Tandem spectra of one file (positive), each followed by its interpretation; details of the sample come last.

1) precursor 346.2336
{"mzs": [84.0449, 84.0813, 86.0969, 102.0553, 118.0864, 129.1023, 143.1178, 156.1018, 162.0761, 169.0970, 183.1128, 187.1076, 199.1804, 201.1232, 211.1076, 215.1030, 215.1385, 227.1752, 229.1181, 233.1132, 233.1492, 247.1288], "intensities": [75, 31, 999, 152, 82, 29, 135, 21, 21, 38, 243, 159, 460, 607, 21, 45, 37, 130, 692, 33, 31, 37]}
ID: Ion C16H32N3O5+, likely [M+H]+ of C16H31N3O5; structure open. Estimated probability 1.00. RT 2.7 min.
Annotated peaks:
84.0449 = C4H6NO+
86.0969 = C5H12N+
102.0553 = C4H8NO2+
118.0864 = C5H12NO2+
143.1178 = C7H15N2O+
183.1128 = C9H15N2O2+
187.1076 = C8H15N2O3+
199.1804 = C11H23N2O+
201.1232 = C9H17N2O3+
215.1030 = C9H15N2O4+
227.1752 = C12H23N2O2+
229.1181 = C10H17N2O4+

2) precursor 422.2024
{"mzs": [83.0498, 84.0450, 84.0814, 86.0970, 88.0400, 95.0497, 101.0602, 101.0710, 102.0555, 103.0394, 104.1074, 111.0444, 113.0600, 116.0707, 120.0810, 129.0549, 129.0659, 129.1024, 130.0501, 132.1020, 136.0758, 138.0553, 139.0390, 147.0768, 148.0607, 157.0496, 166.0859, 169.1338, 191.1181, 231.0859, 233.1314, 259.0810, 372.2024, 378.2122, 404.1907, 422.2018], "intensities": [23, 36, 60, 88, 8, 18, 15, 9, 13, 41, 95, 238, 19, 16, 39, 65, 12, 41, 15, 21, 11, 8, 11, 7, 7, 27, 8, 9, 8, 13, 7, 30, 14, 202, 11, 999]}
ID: Level 4: C18H32NO10+. RT 2.7 min.
Annotated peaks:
83.0498 = C5H7O+
95.0497 = C6H7O+
101.0602 = C5H9O2+
103.0394 = C4H7O3+
111.0444 = C6H7O2+
113.0600 = C6H9O2+
129.0549 = C6H9O3+
139.0390 = C7H7O3+
157.0496 = C7H9O4+
231.0859 = C10H15O6+
259.0810 = C11H15O7+
378.2122 = C17H32NO8+ loss of CO2
404.1907 = C18H30NO9+ loss of H2O
422.2018 = C18H32NO10+ (precursor)

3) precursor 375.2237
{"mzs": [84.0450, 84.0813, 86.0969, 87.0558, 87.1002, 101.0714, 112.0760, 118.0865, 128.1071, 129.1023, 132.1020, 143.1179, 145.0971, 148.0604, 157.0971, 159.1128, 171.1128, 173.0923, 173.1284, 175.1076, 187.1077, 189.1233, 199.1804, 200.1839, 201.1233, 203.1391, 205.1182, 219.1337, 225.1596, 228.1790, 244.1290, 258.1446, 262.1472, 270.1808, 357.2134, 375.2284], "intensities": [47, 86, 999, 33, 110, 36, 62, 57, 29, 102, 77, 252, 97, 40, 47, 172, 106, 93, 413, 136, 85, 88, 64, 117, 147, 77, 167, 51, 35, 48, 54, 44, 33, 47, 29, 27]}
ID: Ion C16H31N4O6+, likely [M+H]+ of C16H30N4O6; structure open. Estimated probability 0.99. RT 2.7 min.
Annotated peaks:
84.0450 = C4H6NO+
84.0813 = C5H10N+
86.0969 = C5H12N+
112.0760 = C6H10NO+
118.0865 = C5H12NO2+
129.1023 = C6H13N2O+
132.1020 = C6H14NO2+
143.1179 = C7H15N2O+
148.0604 = C5H10NO4+
157.0971 = C7H13N2O2+
159.1128 = C7H15N2O2+
171.1128 = C8H15N2O2+
173.0923 = C7H13N2O3+
173.1284 = C8H17N2O2+
175.1076 = C7H15N2O3+
187.1077 = C8H15N2O3+
189.1233 = C8H17N2O3+
199.1804 = C11H23N2O+
201.1233 = C9H17N2O3+
203.1391 = C9H19N2O3+
205.1182 = C8H17N2O4+
219.1337 = C9H19N2O4+
244.1290 = C10H18N3O4+
258.1446 = C11H20N3O4+
270.1808 = C13H24N3O3+
375.2284 = C16H31N4O6+ (precursor)

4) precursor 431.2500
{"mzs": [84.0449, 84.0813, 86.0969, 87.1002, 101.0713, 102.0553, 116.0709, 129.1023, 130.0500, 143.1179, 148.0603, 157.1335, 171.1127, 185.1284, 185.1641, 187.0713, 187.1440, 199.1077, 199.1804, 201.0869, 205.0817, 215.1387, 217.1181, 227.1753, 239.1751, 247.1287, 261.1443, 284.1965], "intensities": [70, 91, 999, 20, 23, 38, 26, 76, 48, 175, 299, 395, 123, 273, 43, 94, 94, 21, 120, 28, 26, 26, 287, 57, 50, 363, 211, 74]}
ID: Ion C19H35N4O7+, likely [M+H]+ of C19H34N4O7; structure open. Class: Polypeptides. Estimated probability 0.93. RT 2.7 min.
Annotated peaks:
84.0449 = C4H6NO+
84.0813 = C5H10N+
86.0969 = C5H12N+
129.1023 = C6H13N2O+
130.0500 = C5H8NO3+
143.1179 = C7H15N2O+
148.0603 = C5H10NO4+
157.1335 = C8H17N2O+
171.1127 = C8H15N2O2+
185.1284 = C9H17N2O2+
185.1641 = C10H21N2O+
187.0713 = C7H11N2O4+
187.1440 = C9H19N2O2+
199.1804 = C11H23N2O+
217.1181 = C9H17N2O4+
227.1753 = C12H23N2O2+
239.1751 = C13H23N2O2+
247.1287 = C10H19N2O5+
261.1443 = C11H21N2O5+
284.1965 = C14H26N3O3+

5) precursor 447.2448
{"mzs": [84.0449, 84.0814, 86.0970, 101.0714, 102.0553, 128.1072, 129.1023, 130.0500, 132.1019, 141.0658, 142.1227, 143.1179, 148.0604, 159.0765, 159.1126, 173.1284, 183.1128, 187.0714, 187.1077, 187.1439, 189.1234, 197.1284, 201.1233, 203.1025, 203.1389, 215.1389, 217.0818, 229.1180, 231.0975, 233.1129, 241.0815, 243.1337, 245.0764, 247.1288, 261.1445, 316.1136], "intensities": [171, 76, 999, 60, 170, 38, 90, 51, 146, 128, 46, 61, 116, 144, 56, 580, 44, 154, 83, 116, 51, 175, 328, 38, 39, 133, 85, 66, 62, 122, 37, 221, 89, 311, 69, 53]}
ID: Ion C19H35N4O8+, likely [M+H]+ of C19H34N4O8; structure open. Estimated probability 0.94. RT 2.8 min.
Annotated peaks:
84.0449 = C4H6NO+
84.0814 = C5H10N+
86.0970 = C5H12N+
101.0714 = C4H9N2O+
102.0553 = C4H8NO2+
129.1023 = C6H13N2O+
130.0500 = C5H8NO3+
132.1019 = C6H14NO2+
141.0658 = C6H9N2O2+
142.1227 = C8H16NO+
143.1179 = C7H15N2O+
148.0604 = C5H10NO4+
159.0765 = C6H11N2O3+
159.1126 = C7H15N2O2+
173.1284 = C8H17N2O2+
183.1128 = C9H15N2O2+
187.0714 = C7H11N2O4+
187.1077 = C8H15N2O3+
187.1439 = C9H19N2O2+
189.1234 = C8H17N2O3+
197.1284 = C10H17N2O2+
201.1233 = C9H17N2O3+
215.1389 = C10H19N2O3+
217.0818 = C8H13N2O5+
229.1180 = C10H17N2O4+
231.0975 = C9H15N2O5+
233.1129 = C9H17N2O5+
243.1337 = C11H19N2O4+
245.0764 = C9H13N2O6+
247.1288 = C10H19N2O5+
261.1445 = C11H21N2O5+
316.1136 = C12H18N3O7+

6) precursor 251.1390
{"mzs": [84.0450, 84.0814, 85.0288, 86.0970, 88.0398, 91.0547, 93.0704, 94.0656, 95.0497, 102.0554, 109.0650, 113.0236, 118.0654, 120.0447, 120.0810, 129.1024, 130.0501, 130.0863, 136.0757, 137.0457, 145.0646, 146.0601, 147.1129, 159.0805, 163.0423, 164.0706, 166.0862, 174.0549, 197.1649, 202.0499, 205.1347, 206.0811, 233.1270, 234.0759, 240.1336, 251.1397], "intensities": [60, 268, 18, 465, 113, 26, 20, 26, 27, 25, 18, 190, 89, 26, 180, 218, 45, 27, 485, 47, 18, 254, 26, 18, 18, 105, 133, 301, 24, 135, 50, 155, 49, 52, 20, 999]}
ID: Ion formula C13H19N2O3+; adduct and structure open. Estimated probability 0.99. RT 2.8 min.
Annotated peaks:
84.0450 = C4H6NO+
84.0814 = C5H10N+
86.0970 = C5H12N+
88.0398 = C3H6NO2+
91.0547 = C7H7+
93.0704 = C7H9+
94.0656 = C6H8N+
95.0497 = C6H7O+
102.0554 = C4H8NO2+
113.0236 = C5H5O3+
118.0654 = C8H8N+
120.0447 = C7H6NO+
120.0810 = C8H10N+
129.1024 = C6H13N2O+
130.0501 = C5H8NO3+
130.0863 = C6H12NO2+
136.0757 = C8H10NO+
146.0601 = C9H8NO+
147.1129 = C6H15N2O2+
164.0706 = C9H10NO2+ loss of C4H9NO
166.0862 = C9H12NO2+ loss of C4H7NO
174.0549 = C10H8NO2+ loss of C3H11NO
205.1347 = C12H17N2O+ loss of CH2O2
206.0811 = C11H12NO3+ loss of C2H7N
251.1397 = C13H19N2O3+ (precursor)

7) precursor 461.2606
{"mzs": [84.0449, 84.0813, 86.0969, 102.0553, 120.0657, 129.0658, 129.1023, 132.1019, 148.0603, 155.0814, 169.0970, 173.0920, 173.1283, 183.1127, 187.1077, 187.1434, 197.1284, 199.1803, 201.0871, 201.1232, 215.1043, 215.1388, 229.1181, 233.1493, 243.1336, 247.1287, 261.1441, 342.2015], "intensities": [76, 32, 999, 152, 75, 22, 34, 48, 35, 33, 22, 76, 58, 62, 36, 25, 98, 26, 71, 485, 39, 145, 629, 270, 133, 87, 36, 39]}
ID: Ion C20H37N4O8+, likely [M+H]+ of C20H36N4O8; structure open. Estimated probability 0.99. RT 2.8 min.
Annotated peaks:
84.0449 = C4H6NO+
86.0969 = C5H12N+
102.0553 = C4H8NO2+
120.0657 = C4H10NO3+
132.1019 = C6H14NO2+
173.0920 = C7H13N2O3+
173.1283 = C8H17N2O2+
183.1127 = C9H15N2O2+
197.1284 = C10H17N2O2+
201.0871 = C8H13N2O4+
201.1232 = C9H17N2O3+
215.1388 = C10H19N2O3+
229.1181 = C10H17N2O4+
233.1493 = C10H21N2O4+
243.1336 = C11H19N2O4+
247.1287 = C10H19N2O5+

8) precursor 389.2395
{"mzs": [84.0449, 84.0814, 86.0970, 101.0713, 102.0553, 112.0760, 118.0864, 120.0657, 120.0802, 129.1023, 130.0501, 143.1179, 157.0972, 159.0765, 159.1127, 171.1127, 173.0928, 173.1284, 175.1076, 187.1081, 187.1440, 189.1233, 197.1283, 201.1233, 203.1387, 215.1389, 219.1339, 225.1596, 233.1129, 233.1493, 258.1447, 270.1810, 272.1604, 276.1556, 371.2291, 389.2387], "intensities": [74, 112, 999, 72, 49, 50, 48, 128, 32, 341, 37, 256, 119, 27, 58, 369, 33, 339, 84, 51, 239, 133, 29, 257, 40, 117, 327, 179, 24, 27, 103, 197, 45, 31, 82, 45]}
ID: Ion C17H33N4O6+, likely [M+H]+ of C17H32N4O6; structure open. Estimated probability 0.94. RT 2.9 min.
Annotated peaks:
84.0449 = C4H6NO+
84.0814 = C5H10N+
86.0970 = C5H12N+
101.0713 = C4H9N2O+
102.0553 = C4H8NO2+
112.0760 = C6H10NO+
118.0864 = C5H12NO2+
120.0657 = C4H10NO3+
129.1023 = C6H13N2O+
143.1179 = C7H15N2O+
157.0972 = C7H13N2O2+
159.1127 = C7H15N2O2+
171.1127 = C8H15N2O2+
173.1284 = C8H17N2O2+
175.1076 = C7H15N2O3+
187.1081 = C8H15N2O3+
187.1440 = C9H19N2O2+
189.1233 = C8H17N2O3+
201.1233 = C9H17N2O3+
215.1389 = C10H19N2O3+
219.1339 = C9H19N2O4+
225.1596 = C12H21N2O2+
258.1447 = C11H20N3O4+
270.1810 = C13H24N3O3+
272.1604 = C12H22N3O4+
371.2291 = C17H31N4O5+ loss of H2O
389.2387 = C17H33N4O6+ (precursor)

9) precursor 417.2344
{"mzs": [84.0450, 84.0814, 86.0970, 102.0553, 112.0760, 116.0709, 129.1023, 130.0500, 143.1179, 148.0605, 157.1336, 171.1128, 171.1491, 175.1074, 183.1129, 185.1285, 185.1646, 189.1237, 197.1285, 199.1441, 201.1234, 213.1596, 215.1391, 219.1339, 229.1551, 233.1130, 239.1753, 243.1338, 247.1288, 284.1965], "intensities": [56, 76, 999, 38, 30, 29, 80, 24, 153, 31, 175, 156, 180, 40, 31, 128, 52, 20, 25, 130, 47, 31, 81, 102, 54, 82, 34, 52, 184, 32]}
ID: Ion C18H33N4O7+, likely [M+H]+ of C18H32N4O7; structure open. Estimated probability 0.93. RT 2.9 min.
Annotated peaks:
84.0450 = C4H6NO+
84.0814 = C5H10N+
86.0970 = C5H12N+
129.1023 = C6H13N2O+
143.1179 = C7H15N2O+
157.1336 = C8H17N2O+
171.1128 = C8H15N2O2+
171.1491 = C9H19N2O+
175.1074 = C7H15N2O3+
185.1285 = C9H17N2O2+
185.1646 = C10H21N2O+
199.1441 = C10H19N2O2+
201.1234 = C9H17N2O3+
215.1391 = C10H19N2O3+
219.1339 = C9H19N2O4+
229.1551 = C11H21N2O3+
233.1130 = C9H17N2O5+
243.1338 = C11H19N2O4+
247.1288 = C10H19N2O5+

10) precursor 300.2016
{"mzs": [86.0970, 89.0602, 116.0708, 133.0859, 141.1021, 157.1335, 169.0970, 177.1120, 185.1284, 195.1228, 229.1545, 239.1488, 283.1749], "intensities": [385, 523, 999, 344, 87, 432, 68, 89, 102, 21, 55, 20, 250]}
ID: Ion formula C12H30NO7+; adduct and structure open. Class: Organooxygen compounds. Estimated probability 0.99. RT 2.9 min.
Annotated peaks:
89.0602 = C4H9O2+
283.1749 = C12H27O7+ loss of NH3

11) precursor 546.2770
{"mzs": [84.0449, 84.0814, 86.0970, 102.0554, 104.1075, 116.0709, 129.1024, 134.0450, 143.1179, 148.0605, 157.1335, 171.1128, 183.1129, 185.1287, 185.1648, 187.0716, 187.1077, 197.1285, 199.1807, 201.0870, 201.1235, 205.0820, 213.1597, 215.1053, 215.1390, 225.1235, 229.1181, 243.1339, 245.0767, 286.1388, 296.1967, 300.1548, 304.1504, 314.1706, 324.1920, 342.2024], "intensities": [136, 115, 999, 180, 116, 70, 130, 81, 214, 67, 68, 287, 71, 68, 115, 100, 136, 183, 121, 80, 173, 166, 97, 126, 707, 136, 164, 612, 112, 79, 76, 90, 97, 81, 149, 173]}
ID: Ion C23H40N5O10+, likely [M+H]+ of C23H39N5O10; structure open. Estimated probability 1.00. RT 2.9 min.
Annotated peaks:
84.0449 = C4H6NO+
84.0814 = C5H10N+
86.0970 = C5H12N+
102.0554 = C4H8NO2+
104.1075 = C5H14NO+
116.0709 = C5H10NO2+
129.1024 = C6H13N2O+
134.0450 = C4H8NO4+
143.1179 = C7H15N2O+
148.0605 = C5H10NO4+
157.1335 = C8H17N2O+
171.1128 = C8H15N2O2+
183.1129 = C9H15N2O2+
185.1287 = C9H17N2O2+
185.1648 = C10H21N2O+
187.0716 = C7H11N2O4+
187.1077 = C8H15N2O3+
197.1285 = C10H17N2O2+
199.1807 = C11H23N2O+
201.0870 = C8H13N2O4+
201.1235 = C9H17N2O3+
205.0820 = C7H13N2O5+
213.1597 = C11H21N2O2+
215.1053 = C12H13N3O+•
215.1390 = C10H19N2O3+
225.1235 = C11H17N2O3+
229.1181 = C10H17N2O4+
243.1339 = C11H19N2O4+
245.0767 = C9H13N2O6+
296.1967 = C15H26N3O3+
300.1548 = C13H22N3O5+
304.1504 = C12H22N3O6+
314.1706 = C14H24N3O5+
324.1920 = C16H26N3O4+
342.2024 = C16H28N3O5+

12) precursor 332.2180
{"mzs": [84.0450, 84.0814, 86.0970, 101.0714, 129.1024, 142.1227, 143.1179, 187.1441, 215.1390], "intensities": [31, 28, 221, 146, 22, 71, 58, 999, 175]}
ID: Ion C15H30N3O5+, likely [M+H]+ of C15H29N3O5; structure open. Class: Carboxylic acids and derivatives. Estimated probability 0.99. RT 3.0 min.
Chance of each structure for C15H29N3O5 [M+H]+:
16% Thr-Leu-Val, CC(C)CC(NC(=O)C(N)C(C)O)C(=O)NC(C(=O)O)C(C)C
11% Thr-Ile-Val, CCC(C)C(NC(=O)C(N)C(C)O)C(=O)NC(C(=O)O)C(C)C
73% other
Annotated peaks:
86.0970 = C5H12N+
101.0714 = C4H9N2O+
142.1227 = C8H16NO+
143.1179 = C7H15N2O+
187.1441 = C9H19N2O2+
215.1390 = C10H19N2O3+

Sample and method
Source given for the study: environmental samples
Instrument: Q Exactive
Extract: PPL solid-phase extraction
Material: seawater dissolved organic matter
Method: positive mode
Setting: sea foam
Study: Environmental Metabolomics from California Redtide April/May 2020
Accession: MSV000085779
